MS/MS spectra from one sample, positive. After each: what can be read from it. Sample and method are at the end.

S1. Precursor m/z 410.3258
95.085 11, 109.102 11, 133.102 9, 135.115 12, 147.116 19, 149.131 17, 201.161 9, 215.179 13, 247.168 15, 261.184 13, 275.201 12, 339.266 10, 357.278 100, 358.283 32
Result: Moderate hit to Deoxycholic acid, C1CC(O)CC2CCC3C(CC(O)C4(C)C(C(C)CCC(=O)O)CCC34)C12C; C24H40O4 as [M+NH4]+. The formula is firmer than the structure. The spectrum does not separate it from ChenoDeoxyCholic acid (CC(CCC(=O)O)C1CCC2C3C(O)CC4CC(O)CCC4(C)C3CCC12C). (Lipids and lipid-like molecules / Steroids and steroid derivatives). It comes off at 407 s.
Annotated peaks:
  95.085 = C7H11+
  147.116 = C11H15+
  149.131 = C11H17+
  215.179 = C16H23+ (C8H21NO4 lost)
  339.266 = C24H35O+ (H9NO3 lost)
  357.278 = C24H37O2+ (2 H2O + NH3 lost)

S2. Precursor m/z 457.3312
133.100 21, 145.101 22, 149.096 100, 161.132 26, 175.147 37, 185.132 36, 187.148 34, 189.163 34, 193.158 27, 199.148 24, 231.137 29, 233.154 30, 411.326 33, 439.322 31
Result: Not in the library, but it fragments like Betulonic acid (C=C(C)C1CCC2(C(=O)O)CCC3(C)C(CCC4C5(C)CCC(=O)C(C)(C)C5CCC43C)C12) offset by +1.9793 = +O -CH2. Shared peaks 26, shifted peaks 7. Formula C29H44O4, [M+H]+. The link is tentative. It comes off at 415 s.
Annotated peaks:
  133.100 = C10H13+
  145.101 = C11H13+
  149.096 = C10H13O+
  161.132 = C12H17+
  175.147 = C13H19+
  185.132 = C14H17+
  187.148 = C14H19+
  189.163 = C14H21+
  193.158 = C13H21O+
  233.154 = C15H21O2+
  411.326 = C28H43O2+ (CH2O2 lost)

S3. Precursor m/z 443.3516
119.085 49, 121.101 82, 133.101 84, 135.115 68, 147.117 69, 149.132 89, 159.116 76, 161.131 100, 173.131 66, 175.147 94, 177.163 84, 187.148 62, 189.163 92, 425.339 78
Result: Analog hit: a known compound | C=C(C)C1CCC2(C(=O)O)CCC3(C)C(CCC4C5(C)CCC(=O)C(C)(C)C5C(O)CC43C)C12 | [M+H]+ | delta -27.9949 | -CO. 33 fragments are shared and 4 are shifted. Ion C29H47O3+, neutral C29H46O3. The formula is firmer than the structure. It comes off at 430 s.
Annotated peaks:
  119.085 = C9H11+
  121.101 = C9H13+
  133.101 = C10H13+
  147.117 = C11H15+
  149.132 = C11H17+
  159.116 = C12H15+
  161.131 = C12H17+
  173.131 = C13H17+
  175.147 = C13H19+
  177.163 = C13H21+
  187.148 = C14H19+
  189.163 = C14H21+
  425.339 = C29H45O2+ (H2O lost)

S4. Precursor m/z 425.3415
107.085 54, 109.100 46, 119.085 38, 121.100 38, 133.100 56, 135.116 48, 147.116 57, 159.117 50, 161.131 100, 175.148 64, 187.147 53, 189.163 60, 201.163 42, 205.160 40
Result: Ion formula C29H45O2+; adduct and structure open. Possibly formed in the source. It comes off at 430 s.
Annotated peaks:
  107.085 = C8H11+
  109.100 = C8H13+
  119.085 = C9H11+
  121.100 = C9H13+
  133.100 = C10H13+
  135.116 = C10H15+
  147.116 = C11H15+
  161.131 = C12H17+
  175.148 = C13H19+
  187.147 = C14H19+
  189.163 = C14H21+
  201.163 = C15H21+

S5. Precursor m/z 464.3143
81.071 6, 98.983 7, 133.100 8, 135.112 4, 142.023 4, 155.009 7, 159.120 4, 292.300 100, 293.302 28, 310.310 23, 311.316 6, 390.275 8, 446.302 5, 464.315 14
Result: C23H47NO6P+; most likely C23H46NO6P as [M+H]+. No structure assigned. Likely class: Glycerophospholipids. It comes off at 440 s.
Annotated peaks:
  98.983 = H4O4P+
  133.100 = C10H13+
  155.009 = C3H8O5P+
  292.300 = C20H38N+ (C3H9O6P lost)
  310.310 = C20H40NO+ (C3H7O5P lost)
  390.275 = C20H41NO4P+ (C3H6O2 lost)
  446.302 = C23H45NO5P+ (H2O lost)
  464.315 = precursor
Possible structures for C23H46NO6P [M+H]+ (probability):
  14% CCCCCC=CCC=CCCCCCCCCNCCOP(=O)(O)OCC(O)CO (in silico)
  86% something else

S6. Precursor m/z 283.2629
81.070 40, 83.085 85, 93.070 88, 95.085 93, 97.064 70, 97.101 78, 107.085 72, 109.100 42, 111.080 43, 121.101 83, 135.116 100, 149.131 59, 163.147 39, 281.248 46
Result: C18H35O2+; most likely C18H34O2 as [M+H]+. No structure assigned. Likely class: Fatty Acyls. It comes off at 463 s.
Annotated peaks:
  81.070 = C6H9+
  83.085 = C6H11+
  93.070 = C7H9+ (C11H26O2 lost)
  95.085 = C7H11+ (C11H24O2 lost)
  97.064 = C6H9O+ (C12H26O lost)
  97.101 = C7H13+ (C11H22O2 lost)
  107.085 = C8H11+ (C10H24O2 lost)
  109.100 = C8H13+ (C10H22O2 lost)
  111.080 = C7H11O+ (C11H24O lost)
  121.101 = C9H13+ (C9H22O2 lost)
  135.116 = C10H15+ (C8H20O2 lost)

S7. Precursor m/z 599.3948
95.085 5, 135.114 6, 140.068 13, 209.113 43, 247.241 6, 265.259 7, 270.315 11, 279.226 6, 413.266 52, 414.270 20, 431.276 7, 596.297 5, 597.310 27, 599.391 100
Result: C34H56NaO7+; most likely C34H56O7 as [M+Na]+. No structure assigned. Likely class: Steroids and steroid derivatives. It comes off at 470 s.
Annotated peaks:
  95.085 = C7H11+
  209.113 = C10H18NaO3+
  247.241 = C18H31+
  279.226 = C16H32NaO2+
  599.391 = precursor

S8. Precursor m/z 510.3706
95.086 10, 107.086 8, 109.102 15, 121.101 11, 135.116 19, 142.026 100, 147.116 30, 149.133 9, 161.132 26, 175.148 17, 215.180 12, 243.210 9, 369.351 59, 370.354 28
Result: [M+H]+ of C29H52NO4P; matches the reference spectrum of CC(C)CCCC(C)C1CCC2C3CC=C4CC(OP(=O)(O)OCCN)CCC4(C)C3CCC12C. It comes off at 492 s.
Annotated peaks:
  95.086 = C7H11+
  121.101 = C9H13+
  135.116 = C10H15+
  142.026 = C2H9NO4P+
  147.116 = C11H15+
  149.133 = C11H17+
  161.132 = C12H17+
  175.148 = C13H19+
  243.210 = C18H27+
  369.351 = C27H45+ (C2H8NO4P lost)

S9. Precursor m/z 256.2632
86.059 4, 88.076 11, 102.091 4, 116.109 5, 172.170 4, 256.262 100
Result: C16H34NO+; most likely C16H33NO as [M+H]+. No structure assigned. It comes off at 499 s.
Annotated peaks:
  86.059 = C4H8NO+ (C12H26 lost)
  88.076 = C4H10NO+ (C12H24 lost)
  102.091 = C5H12NO+ (C11H22 lost)
  256.262 = precursor
Possible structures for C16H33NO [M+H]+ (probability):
  28% Palmitamide, CCCCCCCCCCCCCCCC(N)=O
  6% N-dodecylbutanamide, CCCCCCCCCCCCNC(=O)CCC
  3% N-tetradecylacetamide, CCCCCCCCCCCCCCNC(C)=O
  63% something else

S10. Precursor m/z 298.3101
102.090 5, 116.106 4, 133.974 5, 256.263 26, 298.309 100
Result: C19H40NO+; most likely C19H39NO as [M+H]+. No structure assigned. Likely class: Fatty Acyls. It comes off at 551 s.
Annotated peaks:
  116.106 = C6H14NO+ (C13H26 lost)
  256.263 = C16H34NO+ (C3H6 lost)
  298.309 = precursor

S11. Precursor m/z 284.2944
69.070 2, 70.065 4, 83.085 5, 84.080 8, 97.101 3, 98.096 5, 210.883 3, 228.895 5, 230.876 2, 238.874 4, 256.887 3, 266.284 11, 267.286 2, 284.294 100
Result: C18H38NO+; most likely C18H37NO as [M+H]+. No structure assigned. It comes off at 585 s.
Annotated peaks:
  69.070 = C5H9+
  70.065 = C4H8N+
  83.085 = C6H11+
  84.080 = C5H10N+
  97.101 = C7H13+ (C11H25NO lost)
  98.096 = C6H12N+ (C12H26O lost)
  266.284 = C18H36N+ (H2O lost)
  284.294 = precursor

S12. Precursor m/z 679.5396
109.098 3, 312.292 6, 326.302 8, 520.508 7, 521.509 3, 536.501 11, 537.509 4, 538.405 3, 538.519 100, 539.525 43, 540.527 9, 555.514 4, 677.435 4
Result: [M+H]+ of PE-Cer 34:0;O3, C36H75N2O7P. It comes off at 587 s.
Annotated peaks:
  326.302 = C20H40NO2+
  520.508 = C34H66NO2+ (C2H10NO5P lost)
  536.501 = C34H66NO3+ (C2H10NO4P lost)
  538.519 = C34H68NO3+ (C2H8NO4P lost)

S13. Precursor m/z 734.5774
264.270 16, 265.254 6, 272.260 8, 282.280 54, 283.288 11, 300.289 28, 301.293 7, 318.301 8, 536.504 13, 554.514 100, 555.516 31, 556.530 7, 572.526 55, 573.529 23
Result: C40H80NO10+; most likely C40H79NO10 as [M+H]+. No structure assigned. Likely class: Sphingolipids. It comes off at 589 s.
Annotated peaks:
  282.280 = C18H36NO+
  300.289 = C18H38NO2+
  536.504 = C34H66NO3+ (C6H14O7 lost)
  554.514 = C34H68NO4+ (C6H12O6 lost)
  556.530 = C34H70NO4+ (C6H10O6 lost)
  572.526 = C34H70NO5+ (C6H10O5 lost)

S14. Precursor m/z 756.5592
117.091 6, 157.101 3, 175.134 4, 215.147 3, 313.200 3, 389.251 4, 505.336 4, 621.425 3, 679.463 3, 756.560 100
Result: [M+Na]+ of HexCer 34:0;O4, C40H79NO10. This ion alone may not settle the call. It comes off at 589 s.
Annotated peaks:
  117.091 = C6H13O2+
  157.101 = C12H13+
  175.134 = C12H17N+•
  313.200 = C17H29O5+
  505.336 = C26H49O9+
  756.560 = precursor

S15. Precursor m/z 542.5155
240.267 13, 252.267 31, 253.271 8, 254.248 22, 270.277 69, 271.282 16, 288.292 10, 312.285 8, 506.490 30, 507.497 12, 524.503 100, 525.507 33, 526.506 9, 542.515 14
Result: C33H68NO4+; most likely C33H67NO4 as [M+H]+. No structure assigned. Likely class: Sphingolipids. It comes off at 630 s.
Annotated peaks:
  240.267 = C16H34N+
  252.267 = C17H34N+
  254.248 = C16H32NO+
  270.277 = C17H36NO+
  506.490 = C33H64NO2+ (2 H2O lost)
  524.503 = C33H66NO3+ (H2O lost)
  542.515 = precursor

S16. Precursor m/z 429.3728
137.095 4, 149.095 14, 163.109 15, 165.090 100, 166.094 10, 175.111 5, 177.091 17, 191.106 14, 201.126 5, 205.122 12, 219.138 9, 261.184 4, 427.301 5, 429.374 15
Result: Ion formula C29H49O2+; adduct and structure open. Likely class: Prenol lipids. It comes off at 633 s.
Annotated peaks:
  149.095 = C10H13O+
  165.090 = C10H13O2+
  175.111 = C12H15O+
  177.091 = C11H13O2+
  191.106 = C12H15O2+
  201.126 = C14H17O+
  205.122 = C13H17O2+
  219.138 = C14H19O2+
  429.374 = precursor
Possible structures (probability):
  12% Cc1c(C)c2c(c(C)c1O)C=CC(C)(CCCC(C)CCCC(C)CCCC(C)C)O2 as [M+H]+
  9% Tocopherylquinone, CC1=C(C)C(=O)C(CCC(C)(O)CCCC(C)CCCC(C)CCCC(C)C)=C(C)C1=O as [M+H-H2O]+
  4% Cc1c(C)c2c(c(C)c1O)CCC(C)(CCCC(C)CCCC(C)CCCC(C)(C)O)O2 as [M+H-H2O]+
  3% 13-hydroxy-alpha-tocopherol, Cc1c(C)c2c(c(C)c1O)CCC(C)(CCCC(C)CCCC(C)CCCC(C)CO)O2 as [M+H-H2O]+
  72% something else

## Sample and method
Source: Rattus norvegicus
Mass spectrometer: impact
Preparation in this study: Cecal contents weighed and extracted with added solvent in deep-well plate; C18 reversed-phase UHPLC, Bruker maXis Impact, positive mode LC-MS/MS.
Material: cecal content
Method: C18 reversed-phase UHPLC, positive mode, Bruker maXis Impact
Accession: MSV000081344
